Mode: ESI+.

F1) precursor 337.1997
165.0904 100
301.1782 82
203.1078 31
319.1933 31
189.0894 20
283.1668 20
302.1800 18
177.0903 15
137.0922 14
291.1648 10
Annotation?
The ion is C19H29O5+. Another ion of the same compound would help confirm this. Elutes at 3.5 min.
Annotated peaks: 165.0904 = C10H13O2+; 177.0903 = C11H13O2+; 189.0894 = C12H13O2+; 283.1668 = C19H23O2+ (3 H2O lost); 301.1782 = C19H25O3+ (2 H2O lost)

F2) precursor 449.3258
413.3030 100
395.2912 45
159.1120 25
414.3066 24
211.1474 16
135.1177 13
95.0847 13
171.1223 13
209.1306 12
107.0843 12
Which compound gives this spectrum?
The ion is C27H45O5+. Elutes at 3.5 min.
Ranked candidates: 0.06 7beta,12alpha-Dihydroxy-3-oxo-5beta-cholestan-26-oic acid, CC(CCCC(C)C1CCC2C3C(O)CC4CC(=O)CCC4(C)C3CC(O)C12C)C(=O)O as [M+H]+; 0.04 CC(C)CC(O)CC(C)C1CCC2C(=CC3OOCC4=C3CC(O)CC4O)CCCC21C as [M+H]+; 0.04 CC(CCCC(C)C1CCC2C3C(O)CC4CC(O)C(O)CC4(C)C3CC(O)C12C)C(=O)O as [M+H-H2O]+; 0.03 CC(C)CC1(O)CC(C)C2C1C(=O)C1C3C(O)C(O)C4CC(O)CCC4(C)C3CCC12C as [M+H]+; 0.83 not listed
Annotated peaks: 95.0847 = C7H11+; 107.0843 = C8H11+; 209.1306 = C16H17+; 211.1474 = C16H19+; 395.2912 = C27H39O2+ (3 H2O lost); 413.3030 = C27H41O3+ (2 H2O lost)

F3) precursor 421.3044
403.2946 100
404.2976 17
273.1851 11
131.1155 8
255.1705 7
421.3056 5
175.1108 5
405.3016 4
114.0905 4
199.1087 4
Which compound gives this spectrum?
The ion is C24H41N2O4+. Elutes at 3.9 min.
Annotated peaks: 114.0905 = C6H12NO+; 175.1108 = C12H15O+; 255.1705 = C13H23N2O3+; 273.1851 = C18H25O2+; 403.2946 = C24H39N2O3+ (H2O lost); 421.3056 = C24H41N2O4+ (precursor)

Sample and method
Sample origin: Homo sapiens
MS platform: maXis
Sample: extract: methanol-water (1:1); material: feces; clinical group: healthy; method: reverse phase C18, ESI positive, maXis II
Project: twin study
Accession: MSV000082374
